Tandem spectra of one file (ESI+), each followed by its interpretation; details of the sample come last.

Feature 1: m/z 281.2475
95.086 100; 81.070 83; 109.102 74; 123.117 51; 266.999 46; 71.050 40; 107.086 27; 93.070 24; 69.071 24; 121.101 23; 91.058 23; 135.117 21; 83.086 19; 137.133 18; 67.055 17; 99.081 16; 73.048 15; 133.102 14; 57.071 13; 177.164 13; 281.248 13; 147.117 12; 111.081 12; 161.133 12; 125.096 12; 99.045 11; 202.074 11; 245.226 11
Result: Peaks explained: 123.117 C9H15+, 109.102 C8H13+, 107.086 C8H11+, 95.086 C7H11+, 81.070 C6H9+, 71.050 C4H7O+. The ion is C18H33O2+. Confidence 1.00. Elutes at 8.2 min.

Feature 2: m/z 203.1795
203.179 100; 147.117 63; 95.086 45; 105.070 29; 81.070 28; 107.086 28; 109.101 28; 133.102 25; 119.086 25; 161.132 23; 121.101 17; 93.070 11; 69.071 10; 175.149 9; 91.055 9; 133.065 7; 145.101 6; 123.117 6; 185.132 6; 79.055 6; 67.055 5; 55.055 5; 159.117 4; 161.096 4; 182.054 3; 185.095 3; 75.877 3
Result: Main product ions: 147.117 C11H15+, 105.070 C8H9+, 95.086 C7H11+. The ion is C15H23+. Confidence 1.00. Elutes at 8.3 min.

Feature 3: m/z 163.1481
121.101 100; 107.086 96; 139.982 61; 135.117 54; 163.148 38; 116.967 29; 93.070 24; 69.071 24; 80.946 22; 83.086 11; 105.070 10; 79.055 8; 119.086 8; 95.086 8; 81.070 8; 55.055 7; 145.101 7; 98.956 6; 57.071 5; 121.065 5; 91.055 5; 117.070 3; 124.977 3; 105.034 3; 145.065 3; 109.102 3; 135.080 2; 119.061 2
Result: Fragments: 135.117 C10H15+, 121.101 C9H13+, 107.086 C8H11+, 93.070 C7H9+. The ion is C12H19+. Confidence 0.96. Elutes at 8.4 min.

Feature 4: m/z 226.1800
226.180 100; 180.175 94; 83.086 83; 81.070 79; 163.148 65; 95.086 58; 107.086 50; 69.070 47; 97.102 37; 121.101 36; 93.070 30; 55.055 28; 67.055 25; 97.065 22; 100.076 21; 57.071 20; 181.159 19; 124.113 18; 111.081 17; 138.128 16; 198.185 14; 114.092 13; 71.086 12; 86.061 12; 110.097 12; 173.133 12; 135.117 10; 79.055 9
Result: Main product ions: 180.175 C12H22N+, 163.148 C12H19+, 107.086 C8H11+, 95.086 C7H11+, 83.086 C6H11+, 81.070 C6H9+. The ion is C13H24NO2+. Confidence 1.00. Elutes at 8.4 min.
Ranked candidates: 13-amino-13-oxotridecanoic acid, NC(=O)CCCCCCCCCCCC(=O)O as [M+H-H2O]+ (in silico): 0.09; azacyclotetradecane-2,14-dione, O=C1CCCCCCCCCCCC(=O)N1 as [M+H]+: 0.03; 12-(methylamino)-12-oxododecanoic acid, CNC(=O)CCCCCCCCCCC(=O)O as [M+H-H2O]+: 0.03; none of these: 0.85

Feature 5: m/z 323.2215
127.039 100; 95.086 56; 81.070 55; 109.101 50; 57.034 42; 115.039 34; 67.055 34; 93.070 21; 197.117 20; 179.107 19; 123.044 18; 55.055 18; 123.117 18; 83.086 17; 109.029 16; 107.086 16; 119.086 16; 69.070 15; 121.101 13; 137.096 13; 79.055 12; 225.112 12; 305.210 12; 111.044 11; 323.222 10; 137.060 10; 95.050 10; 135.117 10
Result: Fragments: 127.039 C6H7O3+, 95.086 C7H11+, 81.070 C6H9+. The ion is C19H31O4+. Confidence 0.99. Elutes at 8.4 min.

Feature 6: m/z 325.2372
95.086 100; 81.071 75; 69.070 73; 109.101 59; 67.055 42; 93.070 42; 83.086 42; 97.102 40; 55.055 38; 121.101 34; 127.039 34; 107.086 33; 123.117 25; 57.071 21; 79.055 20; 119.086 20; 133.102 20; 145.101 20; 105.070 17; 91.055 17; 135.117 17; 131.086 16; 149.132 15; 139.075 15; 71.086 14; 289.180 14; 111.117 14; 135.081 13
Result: The ion is C19H33O4+. Confidence 1.00. Elutes at 8.3 min.

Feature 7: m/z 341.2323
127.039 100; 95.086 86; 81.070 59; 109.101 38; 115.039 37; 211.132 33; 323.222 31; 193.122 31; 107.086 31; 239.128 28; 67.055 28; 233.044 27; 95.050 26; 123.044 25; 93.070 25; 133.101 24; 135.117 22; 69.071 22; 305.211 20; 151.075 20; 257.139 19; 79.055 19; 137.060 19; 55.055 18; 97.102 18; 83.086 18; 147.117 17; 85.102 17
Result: Assigned ions: 323.222 C19H31O4+, 127.039 C6H7O3+, 115.039 C5H7O3+, 109.101 C8H13+, 95.086 C7H11+, 81.070 C6H9+. The ion is C19H33O5+. Confidence 1.00. Elutes at 8.1 min.

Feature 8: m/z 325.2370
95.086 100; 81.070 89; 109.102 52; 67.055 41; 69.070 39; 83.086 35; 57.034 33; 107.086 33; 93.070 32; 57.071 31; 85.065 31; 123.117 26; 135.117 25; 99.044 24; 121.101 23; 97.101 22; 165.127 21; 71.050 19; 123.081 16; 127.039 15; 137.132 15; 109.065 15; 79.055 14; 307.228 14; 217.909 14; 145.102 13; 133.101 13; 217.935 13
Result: Fragment formulas: 109.102 C8H13+, 95.086 C7H11+, 83.086 C6H11+, 81.070 C6H9+, 69.070 C5H9+, 67.055 C5H7+. The ion is C19H33O4+. Confidence 1.00. Elutes at 8.0 min.

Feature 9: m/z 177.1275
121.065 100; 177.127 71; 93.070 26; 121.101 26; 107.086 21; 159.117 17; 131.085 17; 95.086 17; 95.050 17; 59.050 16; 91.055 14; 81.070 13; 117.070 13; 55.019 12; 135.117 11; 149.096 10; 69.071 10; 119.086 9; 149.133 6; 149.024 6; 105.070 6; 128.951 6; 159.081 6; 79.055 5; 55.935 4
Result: Peaks explained: 121.101 C9H13+, 121.065 C8H9O+, 93.070 C7H9+. The ion is C12H17O+. Confidence 1.00. Elutes at 8.2 min.

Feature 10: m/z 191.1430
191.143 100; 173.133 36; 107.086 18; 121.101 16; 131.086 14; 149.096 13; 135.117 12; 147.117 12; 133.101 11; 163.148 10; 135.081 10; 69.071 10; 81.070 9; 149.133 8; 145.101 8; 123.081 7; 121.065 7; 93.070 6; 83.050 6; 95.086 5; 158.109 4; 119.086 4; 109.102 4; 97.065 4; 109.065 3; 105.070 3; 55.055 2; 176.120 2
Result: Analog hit: b-Caryophyllene oxide | C=C1CCC2OC2(C)CCC2C1CC2(C)C | [M+H]+ | delta -30.0470 | -C2H6. Likely C13H18O, observed as [M+H]+. The formula is firmer than the structure. Elutes at 8.5 min.

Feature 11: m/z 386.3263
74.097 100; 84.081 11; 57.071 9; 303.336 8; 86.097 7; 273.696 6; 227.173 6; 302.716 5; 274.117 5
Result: Assigned ions: 86.097 C5H12N+, 84.081 C5H10N+, 74.097 C4H12N+, 57.071 C4H9+. The ion is C22H44NO4+. Confidence 0.99. Elutes at 8.0 min.

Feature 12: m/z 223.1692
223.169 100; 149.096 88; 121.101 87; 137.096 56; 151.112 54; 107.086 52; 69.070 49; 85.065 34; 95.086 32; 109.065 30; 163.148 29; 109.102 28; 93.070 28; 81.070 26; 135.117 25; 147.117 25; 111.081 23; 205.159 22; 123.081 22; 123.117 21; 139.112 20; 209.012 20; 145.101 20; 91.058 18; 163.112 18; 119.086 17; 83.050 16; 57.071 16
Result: Fragments: 149.096 C10H13O+, 121.101 C9H13+. Ion C14H23O2+, likely [M+H]+ of C14H22O2; structure open. Confidence 0.81. Elutes at 8.0 min.

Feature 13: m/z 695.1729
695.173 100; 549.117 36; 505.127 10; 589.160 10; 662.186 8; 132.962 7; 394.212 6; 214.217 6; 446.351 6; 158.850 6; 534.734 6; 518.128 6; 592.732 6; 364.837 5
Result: No annotation. Elutes at 8.5 min.

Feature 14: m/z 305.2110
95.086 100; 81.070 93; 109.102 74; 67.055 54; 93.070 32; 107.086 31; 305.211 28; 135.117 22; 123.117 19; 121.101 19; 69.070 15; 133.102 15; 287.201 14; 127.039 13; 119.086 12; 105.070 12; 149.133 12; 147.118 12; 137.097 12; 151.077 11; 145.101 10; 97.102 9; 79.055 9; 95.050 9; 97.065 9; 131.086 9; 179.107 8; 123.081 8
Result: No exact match. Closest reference: FA 18:4 ([M+H]+ 277.2162), shifted by +27.9949 (+CO). Likely C19H28O3, observed as [M+H]+. The link is tentative. Elutes at 8.2 min.

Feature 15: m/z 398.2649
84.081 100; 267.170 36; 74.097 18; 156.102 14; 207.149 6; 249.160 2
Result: Tentative composition C20H36N3O5+. Confidence 0.58. Elutes at 8.5 min.

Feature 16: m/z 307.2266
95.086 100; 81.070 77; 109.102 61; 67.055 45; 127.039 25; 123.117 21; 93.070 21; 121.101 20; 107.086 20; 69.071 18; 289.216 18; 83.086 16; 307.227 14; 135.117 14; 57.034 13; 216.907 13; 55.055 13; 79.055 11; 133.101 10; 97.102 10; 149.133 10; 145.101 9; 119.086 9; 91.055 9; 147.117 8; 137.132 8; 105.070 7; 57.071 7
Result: Fragments: 109.102 C8H13+, 95.086 C7H11+, 81.070 C6H9+. The ion is C19H31O3+. Confidence 1.00. Elutes at 8.0 min.

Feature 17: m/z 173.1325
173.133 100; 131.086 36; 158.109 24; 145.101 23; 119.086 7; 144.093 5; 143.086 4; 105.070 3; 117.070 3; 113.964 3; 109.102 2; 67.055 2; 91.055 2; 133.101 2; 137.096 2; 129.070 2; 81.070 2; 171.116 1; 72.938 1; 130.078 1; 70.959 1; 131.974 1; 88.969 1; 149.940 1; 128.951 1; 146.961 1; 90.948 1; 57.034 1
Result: Main product ions: 145.101 C11H13+, 143.086 C11H11+, 131.086 C10H11+, 119.086 C9H11+. The ion is C13H17+. Confidence 1.00. Elutes at 8.4 min.

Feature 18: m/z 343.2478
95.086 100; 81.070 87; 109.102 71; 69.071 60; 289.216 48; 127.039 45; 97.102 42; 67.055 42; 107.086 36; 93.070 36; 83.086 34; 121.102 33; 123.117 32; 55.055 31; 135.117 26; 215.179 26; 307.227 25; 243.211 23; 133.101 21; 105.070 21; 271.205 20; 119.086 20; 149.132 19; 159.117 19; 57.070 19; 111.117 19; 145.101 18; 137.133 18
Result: Peaks explained: 109.102 C8H13+, 95.086 C7H11+, 81.070 C6H9+, 69.071 C5H9+. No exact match. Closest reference: Protolichesterinic acid, C=C1C(=O)OC(CCCCCCCCCCCCC)C1C(=O)O ([M+H]+ 325.2373), shifted by +18.0106 (+H2O). That gives C19H35O5+. Probably water added: a hydrated form, or a less dehydrated ion of the same compound; the site is not known. The scaffold is a hypothesis. Elutes at 8.3 min.

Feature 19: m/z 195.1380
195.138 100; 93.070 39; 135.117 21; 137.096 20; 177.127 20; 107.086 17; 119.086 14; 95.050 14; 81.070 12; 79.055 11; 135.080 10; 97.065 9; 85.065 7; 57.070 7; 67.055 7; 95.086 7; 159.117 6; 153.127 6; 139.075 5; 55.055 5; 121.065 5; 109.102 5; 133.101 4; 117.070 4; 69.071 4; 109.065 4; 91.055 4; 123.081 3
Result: Main product ions: 177.127 C12H17O+, 137.096 C9H13O+, 135.117 C10H15+, 119.086 C9H11+, 107.086 C8H11+, 93.070 C7H9+. The ion is C12H19O2+. Confidence 1.00. Elutes at 8.1 min.

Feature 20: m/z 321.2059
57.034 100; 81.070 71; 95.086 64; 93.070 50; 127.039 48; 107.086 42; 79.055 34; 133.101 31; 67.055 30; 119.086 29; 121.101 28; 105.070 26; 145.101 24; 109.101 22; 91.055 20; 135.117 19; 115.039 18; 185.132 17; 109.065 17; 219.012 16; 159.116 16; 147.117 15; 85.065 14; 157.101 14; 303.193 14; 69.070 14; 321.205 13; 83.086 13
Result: Assigned ions: 95.086 C7H11+, 81.070 C6H9+, 57.034 C3H5O+. The ion is C19H29O4+. Confidence 1.00. Elutes at 8.3 min.

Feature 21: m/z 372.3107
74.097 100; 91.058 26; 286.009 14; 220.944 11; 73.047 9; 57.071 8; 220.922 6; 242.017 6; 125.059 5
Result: The ion is C21H42NO4+. Confidence 0.99. Elutes at 8.0 min.

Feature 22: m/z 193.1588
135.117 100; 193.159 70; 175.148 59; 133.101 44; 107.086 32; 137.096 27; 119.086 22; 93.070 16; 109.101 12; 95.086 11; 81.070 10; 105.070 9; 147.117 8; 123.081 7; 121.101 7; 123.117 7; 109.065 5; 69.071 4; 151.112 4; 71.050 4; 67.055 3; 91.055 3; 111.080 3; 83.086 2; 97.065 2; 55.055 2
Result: Assigned ions: 175.148 C13H19+, 135.117 C10H15+, 133.101 C10H13+. Ion C13H21O+, likely [M+H]+ of C13H20O; structure open. Confidence 0.78. Elutes at 8.1 min.
Ranked candidates for C13H20O [M+H]+: Ionone, CC(=O)C=CC1C(C)=CCCC1(C)C: 0.10; 1-(3-methyl-6-prop-1-en-2-ylcyclohex-2-en-1-yl)propan-2-one, C=C(C)C1CCC(C)=CC1CC(C)=O: 0.05; pseudoionone, CC(=O)C=CC=C(C)CCC=C(C)C: 0.04; none of these: 0.81

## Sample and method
Organism or sample type: Nostoc punctiforme PCC 73102
Instrument: Q Exactive HF
Study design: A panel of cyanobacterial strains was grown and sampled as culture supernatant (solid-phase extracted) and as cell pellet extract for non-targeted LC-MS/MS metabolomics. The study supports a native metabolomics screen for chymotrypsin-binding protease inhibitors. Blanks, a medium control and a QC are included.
Sample: extract: solid-phase extraction of supernatant; material: culture supernatant (SPE); method: C18 reverse phase, positive ESI, Q Exactive HF
Project: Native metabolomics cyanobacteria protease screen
